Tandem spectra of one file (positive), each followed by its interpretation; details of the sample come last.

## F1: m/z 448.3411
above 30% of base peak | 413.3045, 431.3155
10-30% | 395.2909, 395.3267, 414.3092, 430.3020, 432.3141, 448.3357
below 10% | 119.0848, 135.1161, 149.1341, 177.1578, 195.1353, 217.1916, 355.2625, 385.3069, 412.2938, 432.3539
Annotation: The ion is C27H46NO4+. Confidence 0.99. Elutes at 6.7 min.
Fragment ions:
119.0848 = C9H11+
135.1161 = C10H15+
195.1353 = C12H19O2+
355.2625 = C24H35O2+ loss of C3H11NO2
385.3069 = C26H41O2+ loss of CH5NO2
395.2909 = C27H39O2+ loss of 2 H2O + NH3
413.3045 = C27H41O3+ loss of H2O + NH3
431.3155 = C27H43O4+ loss of NH3
432.3141 = C26H42NO4+ loss of CH4

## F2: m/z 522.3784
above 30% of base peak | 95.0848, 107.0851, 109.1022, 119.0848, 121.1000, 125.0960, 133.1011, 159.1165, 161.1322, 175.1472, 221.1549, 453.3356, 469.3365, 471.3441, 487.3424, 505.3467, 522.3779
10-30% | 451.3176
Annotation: The ion is C30H52NO6+. Confidence 0.97. Elutes at 6.8 min.
Fragment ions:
95.0848 = C7H11+
107.0851 = C8H11+
109.1022 = C8H13+
119.0848 = C9H11+
125.0960 = C8H13O+
159.1165 = C12H15+
175.1472 = C13H19+
221.1549 = C14H21O2+
451.3176 = C30H43O3+ loss of H9NO3
487.3424 = C30H47O5+ loss of H2O + NH3
505.3467 = C30H49O6+ loss of NH3
522.3779 = C30H52NO6+ precursor

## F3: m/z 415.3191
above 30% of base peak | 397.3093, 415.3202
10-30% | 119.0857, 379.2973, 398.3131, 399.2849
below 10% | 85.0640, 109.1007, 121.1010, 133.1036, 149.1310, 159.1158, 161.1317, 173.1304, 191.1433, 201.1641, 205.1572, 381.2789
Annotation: The ion is C27H43O3+. Confidence 0.94. Elutes at 6.8 min.
Fragment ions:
85.0640 = C5H9O+
109.1007 = C8H13+
119.0857 = C9H11+
159.1158 = C12H15+
173.1304 = C13H17+
191.1433 = C13H19O+
201.1641 = C15H21+
205.1572 = C14H21O+
379.2973 = C27H39O+ loss of 2 H2O
381.2789 = C26H37O2+ loss of CH6O
397.3093 = C27H41O2+ loss of H2O
399.2849 = C26H39O3+ loss of CH4
415.3202 = C27H43O3+ precursor

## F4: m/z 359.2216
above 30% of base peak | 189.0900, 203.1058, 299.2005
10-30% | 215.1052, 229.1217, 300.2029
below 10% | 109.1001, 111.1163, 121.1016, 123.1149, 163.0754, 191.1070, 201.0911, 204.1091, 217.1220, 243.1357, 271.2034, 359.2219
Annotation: Likely formula C22H30O4 ([M+H]+, ion C22H31O4+). Confidence 0.91. Elutes at 6.8 min.
Fragment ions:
109.1001 = C8H13+
111.1163 = C8H15+
123.1149 = C9H15+
163.0754 = C10H11O2+
189.0900 = C12H13O2+
191.1070 = C12H15O2+
201.0911 = C13H13O2+
203.1058 = C13H15O2+
215.1052 = C14H15O2+
217.1220 = C14H17O2+
229.1217 = C15H17O2+
243.1357 = C16H19O2+
271.2034 = C19H27O+ loss of C3H4O3
299.2005 = C20H27O2+ loss of C2H4O2
359.2219 = C22H31O4+ precursor
Possible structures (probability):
CC(=O)OC1CC2C(C)C3=CC(=O)OC3=CC2C2(C)CCCC(C)(C)C12 as [M+H]+ 0.10
CC(=O)OC1CCC2(C)C3CC4OC(=O)C(C)=C4C=C3CCC2C1(C)C as [M+H]+ 0.05
CC(=O)OCC1(C)CCCC2(C)C3CC4(O)OC(=O)C=C4C(C)C3CCC12 as [M+H-H2O]+ 0.03
not listed 0.82

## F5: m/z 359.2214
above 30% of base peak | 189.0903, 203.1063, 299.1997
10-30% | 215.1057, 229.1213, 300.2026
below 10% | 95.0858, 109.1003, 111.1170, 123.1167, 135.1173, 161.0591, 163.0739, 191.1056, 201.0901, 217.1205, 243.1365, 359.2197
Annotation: Likely formula C22H30O4 ([M+H]+, ion C22H31O4+). Confidence 0.91. Elutes at 6.8 min.
Fragment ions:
95.0858 = C7H11+
109.1003 = C8H13+
111.1170 = C8H15+
123.1167 = C9H15+
135.1173 = C10H15+
161.0591 = C10H9O2+
163.0739 = C10H11O2+
189.0903 = C12H13O2+
201.0901 = C13H13O2+
203.1063 = C13H15O2+
215.1057 = C14H15O2+
217.1205 = C14H17O2+
229.1213 = C15H17O2+
243.1365 = C16H19O2+
299.1997 = C20H27O2+ loss of C2H4O2
359.2197 = C22H31O4+ precursor
Possible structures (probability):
CC(=O)OC1CC2C(C)C3=CC(=O)OC3=CC2C2(C)CCCC(C)(C)C12 as [M+H]+ 0.10
CC(=O)OC1CCC2(C)C3CC4OC(=O)C(C)=C4C=C3CCC2C1(C)C as [M+H]+ 0.05
CC(=O)OCC1(C)CCCC2(C)C3CC4(O)OC(=O)C=C4C(C)C3CCC12 as [M+H-H2O]+ 0.03
not listed 0.82

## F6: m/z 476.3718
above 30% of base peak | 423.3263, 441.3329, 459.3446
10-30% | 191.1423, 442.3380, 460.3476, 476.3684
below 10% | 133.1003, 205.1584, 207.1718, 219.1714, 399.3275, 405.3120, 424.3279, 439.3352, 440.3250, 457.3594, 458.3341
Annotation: Likely formula C29H46O4 ([M+NH4]+, ion C29H50NO4+). Confidence 0.92. Elutes at 6.8 min.
Fragment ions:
191.1423 = C13H19O+
205.1584 = C14H21O+
207.1718 = C14H23O+
219.1714 = C15H23O+
399.3275 = C27H43O2+ loss of C2H7NO2
405.3120 = C29H41O+ loss of H9NO3
423.3263 = C29H43O2+ loss of 2 H2O + NH3
441.3329 = C29H45O3+ loss of H2O + NH3
459.3446 = C29H47O4+ loss of NH3
476.3684 = C29H50NO4+ precursor

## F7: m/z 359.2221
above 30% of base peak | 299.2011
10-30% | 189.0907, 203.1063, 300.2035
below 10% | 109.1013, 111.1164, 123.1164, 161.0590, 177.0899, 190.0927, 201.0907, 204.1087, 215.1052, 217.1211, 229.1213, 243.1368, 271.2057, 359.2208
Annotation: Likely formula C22H30O4 ([M+H]+, ion C22H31O4+). Confidence 0.91. Elutes at 6.8 min.
Fragment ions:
189.0907 = C12H13O2+
203.1063 = C13H15O2+
215.1052 = C14H15O2+
229.1213 = C15H17O2+
243.1368 = C16H19O2+
299.2011 = C20H27O2+ loss of C2H4O2
359.2208 = C22H31O4+ precursor
Possible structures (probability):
CC(=O)OC1CC2C(C)C3=CC(=O)OC3=CC2C2(C)CCCC(C)(C)C12 as [M+H]+ 0.10
CC(=O)OC1CCC2(C)C3CC4OC(=O)C(C)=C4C=C3CCC2C1(C)C as [M+H]+ 0.05
CC(=O)OCC1(C)CCCC2(C)C3CC4(O)OC(=O)C=C4C(C)C3CCC12 as [M+H-H2O]+ 0.03
not listed 0.82

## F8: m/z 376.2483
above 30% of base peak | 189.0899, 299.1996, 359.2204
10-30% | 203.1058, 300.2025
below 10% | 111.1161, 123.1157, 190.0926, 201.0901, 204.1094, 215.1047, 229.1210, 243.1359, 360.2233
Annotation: Likely formula C22H30O4 ([M+NH4]+, ion C22H34NO4+). Confidence 0.94. Elutes at 6.8 min.
Fragment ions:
111.1161 = C8H15+
189.0899 = C12H13O2+
203.1058 = C13H15O2+
215.1047 = C14H15O2+
229.1210 = C15H17O2+
243.1359 = C16H19O2+
299.1996 = C20H27O2+ loss of C2H7NO2
359.2204 = C22H31O4+ loss of NH3

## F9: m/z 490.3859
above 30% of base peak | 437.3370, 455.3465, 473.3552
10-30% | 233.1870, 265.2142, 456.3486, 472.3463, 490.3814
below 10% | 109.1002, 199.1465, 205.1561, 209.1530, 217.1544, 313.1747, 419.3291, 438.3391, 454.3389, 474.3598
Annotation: Likely formula C30H48O4 ([M+NH4]+, ion C30H52NO4+). Confidence 0.96. Elutes at 6.9 min.
Fragment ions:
109.1002 = C8H13+
199.1465 = C15H19+
205.1561 = C14H21O+
209.1530 = C13H21O2+
233.1870 = C16H25O+
265.2142 = C17H29O2+
419.3291 = C30H43O+ loss of H9NO3
437.3370 = C30H45O2+ loss of 2 H2O + NH3
455.3465 = C30H47O3+ loss of H2O + NH3

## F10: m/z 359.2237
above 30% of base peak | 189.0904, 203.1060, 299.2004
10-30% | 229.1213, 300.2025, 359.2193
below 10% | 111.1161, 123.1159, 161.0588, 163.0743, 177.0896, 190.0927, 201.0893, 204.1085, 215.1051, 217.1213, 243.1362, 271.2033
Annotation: Likely formula C22H30O4 ([M+H]+, ion C22H31O4+). Confidence 0.91. Elutes at 6.9 min.
Fragment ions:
189.0904 = C12H13O2+
201.0893 = C13H13O2+
203.1060 = C13H15O2+
215.1051 = C14H15O2+
229.1213 = C15H17O2+
243.1362 = C16H19O2+
299.2004 = C20H27O2+ loss of C2H4O2
359.2193 = C22H31O4+ precursor
Possible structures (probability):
CC(=O)OC1CC2C(C)C3=CC(=O)OC3=CC2C2(C)CCCC(C)(C)C12 as [M+H]+ 0.10
CC(=O)OC1CCC2(C)C3CC4OC(=O)C(C)=C4C=C3CCC2C1(C)C as [M+H]+ 0.05
CC(=O)OCC1(C)CCCC2(C)C3CC4(O)OC(=O)C=C4C(C)C3CCC12 as [M+H-H2O]+ 0.03
not listed 0.82

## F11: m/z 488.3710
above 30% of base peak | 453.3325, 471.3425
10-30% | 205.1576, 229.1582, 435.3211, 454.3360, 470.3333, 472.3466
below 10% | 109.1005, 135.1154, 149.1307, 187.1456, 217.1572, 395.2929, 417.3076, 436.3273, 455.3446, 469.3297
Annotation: Likely formula C30H46O4 ([M+NH4]+, ion C30H50NO4+). Confidence 0.96. Elutes at 6.9 min.
Fragment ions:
109.1005 = C8H13+
135.1154 = C10H15+
187.1456 = C14H19+
205.1576 = C14H21O+
217.1572 = C15H21O+
229.1582 = C16H21O+
395.2929 = C27H39O2+ loss of C3H11NO2
435.3211 = C30H43O2+ loss of 2 H2O + NH3
453.3325 = C30H45O3+ loss of H2O + NH3
471.3425 = C30H47O4+ loss of NH3

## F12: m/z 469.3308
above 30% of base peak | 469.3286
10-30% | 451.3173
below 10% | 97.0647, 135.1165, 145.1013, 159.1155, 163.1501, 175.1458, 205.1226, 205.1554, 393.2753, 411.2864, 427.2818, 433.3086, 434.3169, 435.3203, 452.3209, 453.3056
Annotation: The ion is C30H45O4+. Confidence 0.97. Elutes at 6.9 min.
Fragment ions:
97.0647 = C6H9O+
135.1165 = C10H15+
145.1013 = C11H13+
159.1155 = C12H15+
175.1458 = C13H19+
205.1226 = C13H17O2+
393.2753 = C27H37O2+ loss of C3H8O2
411.2864 = C27H39O3+ loss of C3H6O
427.2818 = C27H39O4+ loss of C3H6
433.3086 = C30H41O2+ loss of 2 H2O
451.3173 = C30H43O3+ loss of H2O
469.3286 = C30H45O4+ precursor
Possible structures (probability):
11-Anhydro-16-oxoalisol A, CC(CC(O)C(O)C(C)(C)O)C1=C2C=CC3C4(C)CCC(=O)C(C)(C)C4CCC3(C)C2(C)CC1=O as [M+H-H2O]+ 0.10
27-hydroxylanosta-8,25-diene-3,7,24-trione, C=C(CO)C(=O)CCC(C)C1CCC2(C)C3=C(CCC12C)C1(C)CCC(=O)C(C)(C)C1CC3=O as [M+H]+ 0.03
not listed 0.87

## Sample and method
Organism: Euphorbia platyclada
Instrument: Maxis II q-TOF
Preparation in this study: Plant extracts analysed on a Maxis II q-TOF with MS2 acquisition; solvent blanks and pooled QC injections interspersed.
Study: Various plant parts
MassIVE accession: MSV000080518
